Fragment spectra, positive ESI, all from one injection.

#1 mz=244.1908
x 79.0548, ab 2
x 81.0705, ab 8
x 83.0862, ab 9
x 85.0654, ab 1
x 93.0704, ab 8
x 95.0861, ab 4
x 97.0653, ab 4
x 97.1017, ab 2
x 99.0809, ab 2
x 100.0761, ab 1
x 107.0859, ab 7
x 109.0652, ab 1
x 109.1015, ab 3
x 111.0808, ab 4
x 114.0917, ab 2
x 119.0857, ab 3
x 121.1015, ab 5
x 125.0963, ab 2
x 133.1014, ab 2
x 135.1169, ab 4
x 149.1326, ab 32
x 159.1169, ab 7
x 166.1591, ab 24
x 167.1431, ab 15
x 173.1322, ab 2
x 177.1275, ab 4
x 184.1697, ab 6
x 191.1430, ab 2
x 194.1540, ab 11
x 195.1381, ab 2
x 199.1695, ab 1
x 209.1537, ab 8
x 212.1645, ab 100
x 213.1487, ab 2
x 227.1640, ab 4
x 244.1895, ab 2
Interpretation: Likely formula C13H25NO3 ([M+H]+, ion C13H26NO3+). Retention 8.3 min.
Peak assignments: 244.1895: precursor; 212.1645: C12H22NO2+ loss of CH4O; 209.1537: C13H21O2+ loss of H2O + NH3; 194.1540: C12H20NO+ loss of CH6O2; 184.1697: C11H22NO+ loss of C2H4O2; 167.1431: C11H19O+ loss of C2H7NO2; 166.1591: C11H20N+ loss of C2H6O3; 159.1169: C12H15+ loss of CH11NO3; 149.1326: C11H17+ loss of C2H9NO3; 135.1169: C10H15+; 121.1015: C9H13+; 111.0808: C7H11O+; 107.0859: C8H11+; 97.0653: C6H9O+; 95.0861: C7H11+; 93.0704: C7H9+; 83.0862: C6H11+; 81.0705: C6H9+

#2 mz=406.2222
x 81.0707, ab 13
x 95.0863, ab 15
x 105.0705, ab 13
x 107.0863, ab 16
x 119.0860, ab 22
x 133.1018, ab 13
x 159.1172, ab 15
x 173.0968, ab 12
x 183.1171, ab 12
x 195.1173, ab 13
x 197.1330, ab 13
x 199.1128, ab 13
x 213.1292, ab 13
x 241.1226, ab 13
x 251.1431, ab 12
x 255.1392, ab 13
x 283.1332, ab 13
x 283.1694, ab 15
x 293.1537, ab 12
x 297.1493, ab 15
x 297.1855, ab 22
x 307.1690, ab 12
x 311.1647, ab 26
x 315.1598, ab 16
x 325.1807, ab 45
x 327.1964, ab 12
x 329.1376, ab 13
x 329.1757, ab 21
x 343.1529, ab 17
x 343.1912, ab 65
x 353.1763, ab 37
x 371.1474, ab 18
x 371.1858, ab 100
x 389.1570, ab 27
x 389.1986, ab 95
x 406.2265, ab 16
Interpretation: Likely formula C22H28O6 ([M+NH4]+, ion C22H32NO6+). Retention 8.3 min.
Peak assignments: 406.2265: precursor; 371.1858: C22H27O5+ loss of H2O + NH3; 353.1763: C22H25O4+ loss of 2 H2O + NH3; 343.1912: C21H27O4+ loss of CH5NO2; 329.1757: C20H25O4+ loss of C2H7NO2; 327.1964: C21H27O3+ loss of CH5NO3; 325.1807: C21H25O3+ loss of CH7NO3; 315.1598: C19H23O4+ loss of C3H9NO2; 311.1647: C20H23O3+ loss of C2H9NO3; 307.1690: C21H23O2+ loss of CH9NO4; 297.1855: C20H25O2+; 297.1493: C19H21O3+; 293.1537: C20H21O2+; 283.1694: C19H23O2+; 255.1392: C17H19O2+; 241.1226: C16H17O2+; 199.1128: C14H15O+; 197.1330: C15H17+; 195.1173: C15H15+; 183.1171: C14H15+; 173.0968: C12H13O+; 159.1172: C12H15+; 133.1018: C10H13+; 119.0860: C9H11+; 107.0863: C8H11+; 105.0705: C8H9+; 95.0863: C7H11+; 81.0707: C6H9+

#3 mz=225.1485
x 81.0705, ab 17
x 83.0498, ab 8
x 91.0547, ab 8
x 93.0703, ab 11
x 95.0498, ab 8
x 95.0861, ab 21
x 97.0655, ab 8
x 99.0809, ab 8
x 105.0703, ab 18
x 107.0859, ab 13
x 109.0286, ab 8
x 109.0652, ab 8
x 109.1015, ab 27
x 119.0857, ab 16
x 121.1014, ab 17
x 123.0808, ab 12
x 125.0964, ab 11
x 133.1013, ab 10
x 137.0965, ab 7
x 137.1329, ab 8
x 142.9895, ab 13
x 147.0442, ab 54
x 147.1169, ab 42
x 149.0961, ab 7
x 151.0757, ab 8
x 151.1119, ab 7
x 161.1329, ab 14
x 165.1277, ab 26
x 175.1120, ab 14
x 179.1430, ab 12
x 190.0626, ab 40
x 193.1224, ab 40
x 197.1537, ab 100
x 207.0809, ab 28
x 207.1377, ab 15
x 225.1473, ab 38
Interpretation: Ion formula C13H21O3+; adduct and structure open. Retention 8.4 min.
Peak assignments: 225.1473: precursor; 207.1377: C13H19O2+ loss of H2O; 197.1537: C12H21O2+ loss of CO; 193.1224: C12H17O2+ loss of CH4O; 179.1430: C12H19O+ loss of CH2O2; 175.1120: C12H15O+ loss of CH6O2; 165.1277: C11H17O+ loss of C2H4O2; 161.1329: C12H17+ loss of CH2O2 + H2O; 151.1119: C10H15O+ loss of C3H6O2; 151.0757: C9H11O2+ loss of C4H10O; 149.0961: C10H13O+ loss of C3H8O2; 147.1169: C11H15+ loss of C2H6O3; 137.1329: C10H17+ loss of C3H4O3; 137.0965: C9H13O+ loss of C4H8O2; 133.1013: C10H13+ loss of C3H8O3; 125.0964: C8H13O+; 123.0808: C8H11O+; 121.1014: C9H13+; 119.0857: C9H11+; 109.1015: C8H13+; 109.0652: C7H9O+; 109.0286: C6H5O2+; 107.0859: C8H11+; 105.0703: C8H9+; 99.0809: C6H11O+; 97.0655: C6H9O+; 95.0861: C7H11+; 95.0498: C6H7O+; 93.0703: C7H9+; 91.0547: C7H7+; 83.0498: C5H7O+; 81.0705: C6H9+

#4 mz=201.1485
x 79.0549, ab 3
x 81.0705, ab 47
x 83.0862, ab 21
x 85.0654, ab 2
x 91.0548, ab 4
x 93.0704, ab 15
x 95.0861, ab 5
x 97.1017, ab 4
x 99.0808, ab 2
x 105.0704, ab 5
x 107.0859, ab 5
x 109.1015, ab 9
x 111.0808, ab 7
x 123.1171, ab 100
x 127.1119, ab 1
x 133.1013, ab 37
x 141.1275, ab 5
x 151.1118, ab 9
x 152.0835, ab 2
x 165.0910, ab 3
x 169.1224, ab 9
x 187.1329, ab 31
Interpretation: Ion formula C11H21O3+; adduct and structure open. Retention 8.4 min.
Peak assignments: 187.1329: C10H19O3+ loss of CH2; 169.1224: C10H17O2+ loss of CH4O; 151.1118: C10H15O+ loss of CH6O2; 141.1275: C9H17O+ loss of C2H4O2; 133.1013: C10H13+ loss of CH8O3; 123.1171: C9H15+ loss of C2H6O3; 111.0808: C7H11O+ loss of C4H10O2; 109.1015: C8H13+ loss of C3H8O3; 107.0859: C8H11+ loss of C3H10O3; 105.0704: C8H9+ loss of C3H12O3; 95.0861: C7H11+; 93.0704: C7H9+; 83.0862: C6H11+; 81.0705: C6H9+

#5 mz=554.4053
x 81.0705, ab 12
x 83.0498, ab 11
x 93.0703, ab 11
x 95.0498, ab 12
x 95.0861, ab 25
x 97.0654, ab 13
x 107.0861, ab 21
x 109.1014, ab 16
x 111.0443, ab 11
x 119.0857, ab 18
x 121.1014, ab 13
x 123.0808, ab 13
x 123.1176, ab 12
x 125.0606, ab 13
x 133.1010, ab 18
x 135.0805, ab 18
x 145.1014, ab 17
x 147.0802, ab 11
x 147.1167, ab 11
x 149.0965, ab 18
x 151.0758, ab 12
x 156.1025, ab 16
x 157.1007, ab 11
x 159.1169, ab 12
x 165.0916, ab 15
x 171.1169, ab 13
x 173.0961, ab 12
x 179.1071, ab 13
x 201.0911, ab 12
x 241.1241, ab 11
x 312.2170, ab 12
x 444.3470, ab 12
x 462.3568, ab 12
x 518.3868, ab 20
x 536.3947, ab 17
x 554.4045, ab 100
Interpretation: Best ion formula, uncertain: C31H56NO7+. Retention 8.4 min.
Peak assignments: 554.4045: precursor; 536.3947: C31H54NO6+ loss of H2O; 518.3868: C31H52NO5+ loss of 2 H2O; 444.3470: C28H46NO3+; 312.2170: C17H30NO4+; 201.0911: C13H13O2+; 179.1071: C11H15O2+; 173.0961: C12H13O+; 171.1169: C13H15+; 165.0916: C10H13O2+; 159.1169: C12H15+; 157.1007: C12H13+; 156.1025: C8H14NO2+; 151.0758: C9H11O2+; 149.0965: C10H13O+; 147.1167: C11H15+; 147.0802: C10H11O+; 145.1014: C11H13+; 135.0805: C9H11O+; 133.1010: C10H13+; 125.0606: C7H9O2+; 123.1176: C9H15+; 123.0808: C8H11O+; 121.1014: C9H13+; 119.0857: C9H11+; 111.0443: C6H7O2+; 109.1014: C8H13+; 107.0861: C8H11+; 97.0654: C6H9O+; 95.0861: C7H11+; 95.0498: C6H7O+; 93.0703: C7H9+; 83.0498: C5H7O+; 81.0705: C6H9+

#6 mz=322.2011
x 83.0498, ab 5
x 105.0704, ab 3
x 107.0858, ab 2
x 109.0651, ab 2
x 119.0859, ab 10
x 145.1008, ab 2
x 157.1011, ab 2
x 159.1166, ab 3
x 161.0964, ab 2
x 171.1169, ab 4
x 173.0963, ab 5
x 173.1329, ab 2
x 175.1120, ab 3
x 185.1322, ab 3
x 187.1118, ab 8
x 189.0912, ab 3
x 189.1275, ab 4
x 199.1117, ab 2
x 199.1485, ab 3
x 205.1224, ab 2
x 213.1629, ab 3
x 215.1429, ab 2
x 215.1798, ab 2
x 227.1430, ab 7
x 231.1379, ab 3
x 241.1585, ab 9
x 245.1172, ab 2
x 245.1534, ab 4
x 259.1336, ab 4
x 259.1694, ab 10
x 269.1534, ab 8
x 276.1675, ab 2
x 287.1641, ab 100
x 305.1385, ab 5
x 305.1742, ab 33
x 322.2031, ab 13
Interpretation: Likely formula C18H24O4 ([M+NH4]+, ion C18H28NO4+). Retention 8.4 min.
Ranked candidates for C18H24O4 [M+NH4]+: CC1=CC(=O)C(C)(CCC(=O)O)C2C3CC4CC12CC4(C)O3, p=0.14; CC(C=CC1(O)C(C)=C(C2CC2)C(=O)CC1(C)C)=CC(=O)O, p=0.13; C=CCC1=C(C)C(O)(C=CC(C)=CC(=O)O)C(C)(C)CC1=O, p=0.06; CC12CCC34CC3(CC(=O)O)C(=O)CCC4C1(C)CCC2=O, p=0.06; other, p=0.61
Peak assignments: 322.2031: precursor; 287.1641: C18H23O3+ loss of H2O + NH3; 269.1534: C18H21O2+ loss of 2 H2O + NH3; 259.1694: C17H23O2+ loss of CH5NO2; 259.1336: C16H19O3+ loss of C2H9NO; 245.1534: C16H21O2+ loss of C2H7NO2; 241.1585: C17H21O+ loss of CH7NO3; 227.1430: C16H19O+ loss of C2H9NO3; 189.1275: C13H17O+; 187.1118: C13H15O+; 173.0963: C12H13O+; 119.0859: C9H11+; 83.0498: C5H7O+

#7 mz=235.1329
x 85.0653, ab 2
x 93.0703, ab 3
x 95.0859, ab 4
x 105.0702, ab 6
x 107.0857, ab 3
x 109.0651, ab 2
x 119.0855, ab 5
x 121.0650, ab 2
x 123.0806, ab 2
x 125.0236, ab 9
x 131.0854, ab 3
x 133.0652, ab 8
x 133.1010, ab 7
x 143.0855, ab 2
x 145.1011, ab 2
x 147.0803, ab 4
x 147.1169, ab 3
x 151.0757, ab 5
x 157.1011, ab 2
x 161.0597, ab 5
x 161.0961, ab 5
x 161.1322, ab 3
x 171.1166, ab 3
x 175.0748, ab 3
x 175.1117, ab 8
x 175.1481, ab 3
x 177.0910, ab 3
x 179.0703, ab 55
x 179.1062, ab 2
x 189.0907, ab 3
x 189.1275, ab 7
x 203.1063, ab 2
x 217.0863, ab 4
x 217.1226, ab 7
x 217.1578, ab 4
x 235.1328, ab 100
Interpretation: Ion formula C14H19O3+; adduct and structure open. Retention 8.4 min.
Peak assignments: 235.1328: precursor; 217.1226: C14H17O2+ loss of H2O; 189.1275: C13H17O+ loss of CH2O2; 189.0907: C12H13O2+ loss of C2H6O; 179.1062: C11H15O2+ loss of C3H4O; 179.0703: C10H11O3+ loss of C4H8; 177.0910: C11H13O2+ loss of C3H6O; 175.1117: C12H15O+ loss of C2H4O2; 175.0748: C11H11O2+ loss of C3H8O; 171.1166: C13H15+ loss of CH2O2 + H2O; 161.1322: C12H17+ loss of C2H2O3; 161.0961: C11H13O+ loss of C3H6O2; 161.0597: C10H9O2+ loss of C4H10O; 151.0757: C9H11O2+ loss of C5H8O; 147.1169: C11H15+ loss of C3H4O3; 147.0803: C10H11O+ loss of C4H8O2; 145.1011: C11H13+ loss of C3H6O3; 133.1010: C10H13+; 133.0652: C9H9O+; 131.0854: C10H11+; 125.0236: C6H5O3+; 123.0806: C8H11O+; 119.0855: C9H11+; 109.0651: C7H9O+; 107.0857: C8H11+; 105.0702: C8H9+; 95.0859: C7H11+; 93.0703: C7H9+

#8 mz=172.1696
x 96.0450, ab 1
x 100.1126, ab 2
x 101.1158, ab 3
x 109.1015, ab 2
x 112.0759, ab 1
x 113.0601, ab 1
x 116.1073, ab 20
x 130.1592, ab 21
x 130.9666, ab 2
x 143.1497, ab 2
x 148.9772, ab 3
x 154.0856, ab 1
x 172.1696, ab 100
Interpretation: Likely formula C10H21NO ([M+H]+, ion C10H22NO+). Retention 8.4 min.
Ranked candidates for C10H21NO [M+H]+: N,N-Dibutylacetamide, CCCCN(CCCC)C(C)=O, p=0.17; other, p=0.83
Peak assignments: 172.1696: precursor; 130.1592: C8H20N+ loss of C2H2O; 116.1073: C6H14NO+ loss of C4H8; 109.1015: C8H13+ loss of C2H9NO; 100.1126: C6H14N+ loss of C4H8O

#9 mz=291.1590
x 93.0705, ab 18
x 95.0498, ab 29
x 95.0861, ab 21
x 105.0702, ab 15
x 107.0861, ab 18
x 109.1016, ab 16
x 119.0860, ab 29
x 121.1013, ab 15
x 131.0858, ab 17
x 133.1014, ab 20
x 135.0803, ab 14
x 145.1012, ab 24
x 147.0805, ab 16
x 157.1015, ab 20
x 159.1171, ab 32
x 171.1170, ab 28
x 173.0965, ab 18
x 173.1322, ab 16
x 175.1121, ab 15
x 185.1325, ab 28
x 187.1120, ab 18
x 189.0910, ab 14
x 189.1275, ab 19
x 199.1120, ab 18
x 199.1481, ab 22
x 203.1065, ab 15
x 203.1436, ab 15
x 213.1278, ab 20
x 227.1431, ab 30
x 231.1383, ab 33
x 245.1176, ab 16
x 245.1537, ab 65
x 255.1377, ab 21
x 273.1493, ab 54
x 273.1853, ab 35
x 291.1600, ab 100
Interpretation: Ion formula C17H23O4+; adduct and structure open. Retention 8.5 min.
Peak assignments: 291.1600: precursor; 273.1493: C17H21O3+ loss of H2O; 255.1377: C17H19O2+ loss of 2 H2O; 245.1537: C16H21O2+ loss of CH2O2; 245.1176: C15H17O3+ loss of C2H6O; 231.1383: C15H19O2+ loss of C2H4O2; 227.1431: C16H19O+ loss of CH2O2 + H2O; 213.1278: C15H17O+ loss of C2H6O3; 203.1436: C14H19O+ loss of C3H4O3; 203.1065: C13H15O2+ loss of C4H8O2; 199.1481: C15H19+ loss of C2H4O4; 199.1120: C14H15O+ loss of C3H8O3; 189.1275: C13H17O+; 189.0910: C12H13O2+; 187.1120: C13H15O+; 185.1325: C14H17+; 175.1121: C12H15O+; 173.1322: C13H17+; 173.0965: C12H13O+; 171.1170: C13H15+; 159.1171: C12H15+; 157.1015: C12H13+; 147.0805: C10H11O+; 145.1012: C11H13+; 135.0803: C9H11O+; 133.1014: C10H13+; 131.0858: C10H11+; 121.1013: C9H13+; 119.0860: C9H11+; 109.1016: C8H13+; 107.0861: C8H11+; 105.0702: C8H9+; 95.0861: C7H11+; 95.0498: C6H7O+; 93.0705: C7H9+

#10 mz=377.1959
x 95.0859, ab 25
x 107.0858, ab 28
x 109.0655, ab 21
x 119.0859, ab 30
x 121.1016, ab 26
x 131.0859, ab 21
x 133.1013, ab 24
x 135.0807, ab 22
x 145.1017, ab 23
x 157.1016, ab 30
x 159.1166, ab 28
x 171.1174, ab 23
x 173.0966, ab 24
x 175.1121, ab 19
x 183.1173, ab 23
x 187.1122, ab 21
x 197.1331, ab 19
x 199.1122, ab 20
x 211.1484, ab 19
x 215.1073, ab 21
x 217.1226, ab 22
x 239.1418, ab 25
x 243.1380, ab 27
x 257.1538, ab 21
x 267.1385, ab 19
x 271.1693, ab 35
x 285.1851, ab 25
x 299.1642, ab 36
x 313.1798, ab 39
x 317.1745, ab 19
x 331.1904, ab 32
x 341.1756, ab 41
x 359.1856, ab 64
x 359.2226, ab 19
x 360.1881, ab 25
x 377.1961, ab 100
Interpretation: Likely formula C21H28O6 ([M+H]+, ion C21H29O6+). Retention 8.5 min.
Peak assignments: 377.1961: precursor; 359.1856: C21H27O5+ loss of H2O; 341.1756: C21H25O4+ loss of 2 H2O; 331.1904: C20H27O4+ loss of CH2O2; 317.1745: C19H25O4+ loss of C2H4O2; 313.1798: C20H25O3+ loss of CH2O2 + H2O; 299.1642: C19H23O3+ loss of C2H6O3; 285.1851: C19H25O2+ loss of C2H4O4; 271.1693: C18H23O2+; 267.1385: C18H19O2+; 257.1538: C17H21O2+; 243.1380: C16H19O2+; 217.1226: C14H17O2+; 215.1073: C14H15O2+; 211.1484: C16H19+; 199.1122: C14H15O+; 197.1331: C15H17+; 187.1122: C13H15O+; 183.1173: C14H15+; 175.1121: C12H15O+; 173.0966: C12H13O+; 171.1174: C13H15+; 159.1166: C12H15+; 157.1016: C12H13+; 145.1017: C11H13+; 135.0807: C9H11O+; 133.1013: C10H13+; 131.0859: C10H11+; 121.1016: C9H13+; 119.0859: C9H11+; 109.0655: C7H9O+; 107.0858: C8H11+; 95.0859: C7H11+

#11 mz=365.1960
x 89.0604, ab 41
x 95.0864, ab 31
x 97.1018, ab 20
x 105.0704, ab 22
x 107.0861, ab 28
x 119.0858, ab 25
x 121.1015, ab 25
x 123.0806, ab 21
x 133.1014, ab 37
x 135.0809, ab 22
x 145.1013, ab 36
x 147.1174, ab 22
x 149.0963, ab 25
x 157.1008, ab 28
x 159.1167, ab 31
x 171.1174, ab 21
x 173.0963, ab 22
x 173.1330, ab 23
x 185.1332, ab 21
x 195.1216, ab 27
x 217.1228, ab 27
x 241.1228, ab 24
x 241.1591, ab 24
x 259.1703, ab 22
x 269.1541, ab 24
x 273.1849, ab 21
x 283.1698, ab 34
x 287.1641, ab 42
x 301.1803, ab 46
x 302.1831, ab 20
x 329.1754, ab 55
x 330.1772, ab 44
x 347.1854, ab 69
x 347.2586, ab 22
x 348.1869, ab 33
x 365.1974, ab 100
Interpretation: Likely formula C20H28O6 ([M+H]+, ion C20H29O6+). Retention 8.5 min.
Peak assignments: 365.1974: precursor; 347.1854: C20H27O5+ loss of H2O; 329.1754: C20H25O4+ loss of 2 H2O; 301.1803: C19H25O3+ loss of CH2O2 + H2O; 287.1641: C18H23O3+ loss of C2H6O3; 283.1698: C19H23O2+ loss of CH6O4; 273.1849: C18H25O2+ loss of C2H4O4; 269.1541: C18H21O2+ loss of C2H8O4; 259.1703: C17H23O2+; 241.1591: C17H21O+; 217.1228: C14H17O2+; 185.1332: C14H17+; 173.1330: C13H17+; 173.0963: C12H13O+; 171.1174: C13H15+; 159.1167: C12H15+; 157.1008: C12H13+; 149.0963: C10H13O+; 147.1174: C11H15+; 145.1013: C11H13+; 135.0809: C9H11O+; 133.1014: C10H13+; 123.0806: C8H11O+; 121.1015: C9H13+; 119.0858: C9H11+; 107.0861: C8H11+; 105.0704: C8H9+; 97.1018: C7H13+; 95.0864: C7H11+; 89.0604: C4H9O2+

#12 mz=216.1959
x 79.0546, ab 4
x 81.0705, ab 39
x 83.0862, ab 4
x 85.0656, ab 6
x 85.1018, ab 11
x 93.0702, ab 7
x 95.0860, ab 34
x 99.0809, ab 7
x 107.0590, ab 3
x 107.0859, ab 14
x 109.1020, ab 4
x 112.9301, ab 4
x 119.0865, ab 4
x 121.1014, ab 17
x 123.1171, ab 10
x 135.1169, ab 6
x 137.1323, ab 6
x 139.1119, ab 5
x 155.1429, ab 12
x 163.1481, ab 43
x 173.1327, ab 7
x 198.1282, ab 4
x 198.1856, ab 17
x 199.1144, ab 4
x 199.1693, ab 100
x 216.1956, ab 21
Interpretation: Ion formula C12H26NO2+; adduct and structure open. Retention 8.5 min.
Peak assignments: 216.1956: precursor; 199.1693: C12H23O2+ loss of NH3; 198.1856: C12H24NO+ loss of H2O; 163.1481: C12H19+ loss of 2 H2O + NH3; 155.1429: C10H19O+ loss of C2H7NO; 139.1119: C9H15O+ loss of C3H11NO; 137.1323: C10H17+ loss of C2H9NO2; 135.1169: C10H15+ loss of C2H11NO2; 123.1171: C9H15+ loss of C3H11NO2; 121.1014: C9H13+ loss of C3H13NO2; 107.0859: C8H11+; 99.0809: C6H11O+; 95.0860: C7H11+; 93.0702: C7H9+; 85.1018: C6H13+; 85.0656: C5H9O+; 83.0862: C6H11+; 81.0705: C6H9+; 79.0546: C6H7+

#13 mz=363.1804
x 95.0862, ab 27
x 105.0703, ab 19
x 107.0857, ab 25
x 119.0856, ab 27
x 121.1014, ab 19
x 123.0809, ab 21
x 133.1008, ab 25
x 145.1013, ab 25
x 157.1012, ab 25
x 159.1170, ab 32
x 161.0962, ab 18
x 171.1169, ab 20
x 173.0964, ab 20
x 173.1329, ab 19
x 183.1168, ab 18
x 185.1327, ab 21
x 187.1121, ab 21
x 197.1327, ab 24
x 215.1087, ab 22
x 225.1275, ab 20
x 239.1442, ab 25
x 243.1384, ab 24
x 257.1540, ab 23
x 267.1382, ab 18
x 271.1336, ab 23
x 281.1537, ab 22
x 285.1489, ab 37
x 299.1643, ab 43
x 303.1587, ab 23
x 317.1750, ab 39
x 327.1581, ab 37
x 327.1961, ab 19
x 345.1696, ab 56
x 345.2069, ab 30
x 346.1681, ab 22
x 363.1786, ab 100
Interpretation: Not annotated. Retention 8.5 min.

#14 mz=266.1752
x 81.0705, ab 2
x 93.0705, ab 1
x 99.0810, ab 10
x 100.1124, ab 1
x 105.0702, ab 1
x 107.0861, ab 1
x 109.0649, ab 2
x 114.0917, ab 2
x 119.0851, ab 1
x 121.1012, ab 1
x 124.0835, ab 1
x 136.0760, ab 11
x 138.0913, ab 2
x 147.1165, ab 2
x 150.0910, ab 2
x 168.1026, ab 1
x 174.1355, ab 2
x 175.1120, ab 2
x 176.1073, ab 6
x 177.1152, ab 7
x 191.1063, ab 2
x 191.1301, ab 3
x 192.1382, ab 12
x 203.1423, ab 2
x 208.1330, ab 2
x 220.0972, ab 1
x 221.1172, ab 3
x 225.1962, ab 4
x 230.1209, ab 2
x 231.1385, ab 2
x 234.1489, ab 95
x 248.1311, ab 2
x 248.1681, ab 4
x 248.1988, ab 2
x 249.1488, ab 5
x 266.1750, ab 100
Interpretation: Ion formula C15H24NO3+; adduct and structure open. Retention 8.5 min.
Peak assignments: 266.1750: precursor; 249.1488: C15H21O3+ loss of NH3; 234.1489: C14H20NO2+ loss of CH4O; 192.1382: C12H18NO+ loss of C3H6O2; 176.1073: C11H14NO+ loss of C4H10O2; 136.0760: C8H10NO+; 99.0810: C6H11O+

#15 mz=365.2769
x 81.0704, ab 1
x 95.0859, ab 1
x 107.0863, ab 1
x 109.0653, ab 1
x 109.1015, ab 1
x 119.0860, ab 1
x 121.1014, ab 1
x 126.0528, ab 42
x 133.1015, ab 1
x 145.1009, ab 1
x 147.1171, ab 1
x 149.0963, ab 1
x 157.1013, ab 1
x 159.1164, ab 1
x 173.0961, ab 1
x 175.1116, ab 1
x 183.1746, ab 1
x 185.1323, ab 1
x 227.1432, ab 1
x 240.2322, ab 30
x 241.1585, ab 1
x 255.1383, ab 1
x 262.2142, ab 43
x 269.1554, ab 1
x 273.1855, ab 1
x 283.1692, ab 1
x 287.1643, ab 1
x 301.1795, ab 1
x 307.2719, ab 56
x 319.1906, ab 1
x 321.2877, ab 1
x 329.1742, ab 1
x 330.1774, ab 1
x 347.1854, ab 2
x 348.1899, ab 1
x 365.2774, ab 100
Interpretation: Lauramidopropyl betaine, CCCCCCCCCCCC(=O)NCCC[N+](C)(C)CC(=O)[O-] or a close isomer (C19H38N2O3, [M+Na]+). Retention 8.6 min.
Ranked candidates for C19H38N2O3 [M+Na]+: Lauramidopropyl betaine, CCCCCCCCCCCC(=O)NCCC[N+](C)(C)CC(=O)[O-], p=0.93; other, p=0.07
Peak assignments: 365.2774: precursor; 307.2719: C17H36N2NaO+ loss of C2H2O2; 262.2142: C15H29NNaO+; 240.2322: C15H30NO+; 126.0528: C4H9NNaO2+

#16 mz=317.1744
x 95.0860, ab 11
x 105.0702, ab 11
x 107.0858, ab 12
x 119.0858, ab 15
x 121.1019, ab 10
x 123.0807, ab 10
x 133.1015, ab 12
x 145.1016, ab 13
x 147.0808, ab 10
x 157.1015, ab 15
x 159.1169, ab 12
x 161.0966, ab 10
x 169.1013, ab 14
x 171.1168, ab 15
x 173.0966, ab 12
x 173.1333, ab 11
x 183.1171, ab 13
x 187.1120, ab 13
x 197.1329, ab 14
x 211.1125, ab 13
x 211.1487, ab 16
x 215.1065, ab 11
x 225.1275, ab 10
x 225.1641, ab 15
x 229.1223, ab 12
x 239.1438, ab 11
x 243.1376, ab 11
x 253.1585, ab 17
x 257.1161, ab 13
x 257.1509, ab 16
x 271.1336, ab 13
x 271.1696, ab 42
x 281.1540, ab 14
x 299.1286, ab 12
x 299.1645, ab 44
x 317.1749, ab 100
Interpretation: Ion formula C19H25O4+; adduct and structure open. Retention 8.6 min.
Peak assignments: 317.1749: precursor; 299.1645: C19H23O3+ loss of H2O; 281.1540: C19H21O2+ loss of 2 H2O; 271.1696: C18H23O2+ loss of CH2O2; 271.1336: C17H19O3+ loss of C2H6O; 253.1585: C18H21O+ loss of CH2O2 + H2O; 243.1376: C16H19O2+ loss of C3H6O2; 239.1438: C17H19O+ loss of C2H6O3; 229.1223: C15H17O2+ loss of C4H8O2; 225.1641: C17H21+ loss of C2H4O4; 225.1275: C16H17O+ loss of C3H8O3; 215.1065: C14H15O2+; 211.1487: C16H19+; 211.1125: C15H15O+; 197.1329: C15H17+; 187.1120: C13H15O+; 183.1171: C14H15+; 173.1333: C13H17+; 173.0966: C12H13O+; 171.1168: C13H15+; 169.1013: C13H13+; 161.0966: C11H13O+; 159.1169: C12H15+; 157.1015: C12H13+; 147.0808: C10H11O+; 145.1016: C11H13+; 133.1015: C10H13+; 123.0807: C8H11O+; 121.1019: C9H13+; 119.0858: C9H11+; 107.0858: C8H11+; 105.0702: C8H9+; 95.0860: C7H11+

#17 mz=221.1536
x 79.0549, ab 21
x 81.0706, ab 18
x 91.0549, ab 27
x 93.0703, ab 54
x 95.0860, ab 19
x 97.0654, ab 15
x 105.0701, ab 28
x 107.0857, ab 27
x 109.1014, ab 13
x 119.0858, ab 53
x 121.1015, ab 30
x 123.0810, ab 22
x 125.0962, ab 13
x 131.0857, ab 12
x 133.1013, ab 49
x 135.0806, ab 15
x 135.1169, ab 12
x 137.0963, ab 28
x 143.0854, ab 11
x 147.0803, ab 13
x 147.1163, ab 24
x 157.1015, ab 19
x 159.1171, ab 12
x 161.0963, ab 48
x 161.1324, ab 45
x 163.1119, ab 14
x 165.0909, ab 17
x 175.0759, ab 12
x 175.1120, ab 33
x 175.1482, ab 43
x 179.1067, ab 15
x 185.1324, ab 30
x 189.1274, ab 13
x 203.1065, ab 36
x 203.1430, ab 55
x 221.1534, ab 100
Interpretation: Ion formula C14H21O2+; adduct and structure open. Retention 8.6 min.
Peak assignments: 221.1534: precursor; 203.1430: C14H19O+ loss of H2O; 189.1274: C13H17O+ loss of CH4O; 185.1324: C14H17+ loss of 2 H2O; 179.1067: C11H15O2+ loss of C3H6; 175.1482: C13H19+ loss of CH2O2; 175.1120: C12H15O+ loss of C2H6O; 165.0909: C10H13O2+ loss of C4H8; 163.1119: C11H15O+ loss of C3H6O; 161.1324: C12H17+ loss of C2H4O2; 161.0963: C11H13O+ loss of C3H8O; 159.1171: C12H15+ loss of C2H6O2; 157.1015: C12H13+ loss of C2H8O2; 147.1163: C11H15+ loss of C3H6O2; 147.0803: C10H11O+ loss of C4H10O; 143.0854: C11H11+ loss of C3H10O2; 137.0963: C9H13O+ loss of C5H8O; 135.1169: C10H15+ loss of C4H6O2; 135.0806: C9H11O+ loss of C5H10O; 133.1013: C10H13+ loss of C4H8O2; 131.0857: C10H11+ loss of C4H10O2; 125.0962: C8H13O+ loss of C6H8O; 123.0810: C8H11O+ loss of C6H10O; 121.1015: C9H13+; 119.0858: C9H11+; 109.1014: C8H13+; 107.0857: C8H11+; 105.0701: C8H9+; 97.0654: C6H9O+; 95.0860: C7H11+; 93.0703: C7H9+; 91.0549: C7H7+; 81.0706: C6H9+; 79.0549: C6H7+

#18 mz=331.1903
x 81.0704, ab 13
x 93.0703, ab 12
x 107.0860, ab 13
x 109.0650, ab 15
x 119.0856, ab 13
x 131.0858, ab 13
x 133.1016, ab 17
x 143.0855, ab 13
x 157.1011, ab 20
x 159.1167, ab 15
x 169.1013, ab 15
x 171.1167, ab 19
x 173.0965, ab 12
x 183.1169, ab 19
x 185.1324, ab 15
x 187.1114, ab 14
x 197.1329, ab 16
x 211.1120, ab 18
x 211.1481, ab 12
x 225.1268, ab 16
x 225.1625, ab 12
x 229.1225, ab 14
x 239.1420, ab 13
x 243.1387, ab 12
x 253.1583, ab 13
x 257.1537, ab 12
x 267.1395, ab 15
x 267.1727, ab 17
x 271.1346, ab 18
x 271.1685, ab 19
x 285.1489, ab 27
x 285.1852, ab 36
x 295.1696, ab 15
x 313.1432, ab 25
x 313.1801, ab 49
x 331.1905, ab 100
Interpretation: Ion formula C20H27O4+; adduct and structure open. Retention 8.6 min.
Peak assignments: 331.1905: precursor; 313.1801: C20H25O3+ loss of H2O; 295.1696: C20H23O2+ loss of 2 H2O; 285.1852: C19H25O2+ loss of CH2O2; 285.1489: C18H21O3+ loss of C2H6O; 267.1395: C18H19O2+ loss of C2H8O2; 257.1537: C17H21O2+ loss of C3H6O2; 253.1583: C18H21O+ loss of C2H6O3; 243.1387: C16H19O2+ loss of C4H8O2; 229.1225: C15H17O2+; 211.1481: C16H19+; 211.1120: C15H15O+; 197.1329: C15H17+; 187.1114: C13H15O+; 185.1324: C14H17+; 183.1169: C14H15+; 173.0965: C12H13O+; 171.1167: C13H15+; 169.1013: C13H13+; 159.1167: C12H15+; 157.1011: C12H13+; 143.0855: C11H11+; 133.1016: C10H13+; 131.0858: C10H11+; 119.0856: C9H11+; 109.0650: C7H9O+; 107.0860: C8H11+; 93.0703: C7H9+; 81.0704: C6H9+

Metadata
Source given for the study: environmental samples
Mass spectrometer: Q Exactive
Preparation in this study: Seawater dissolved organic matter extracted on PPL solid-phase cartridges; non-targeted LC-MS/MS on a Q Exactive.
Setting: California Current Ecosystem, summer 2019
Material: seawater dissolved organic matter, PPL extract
Extract: PPL solid-phase extraction
Study: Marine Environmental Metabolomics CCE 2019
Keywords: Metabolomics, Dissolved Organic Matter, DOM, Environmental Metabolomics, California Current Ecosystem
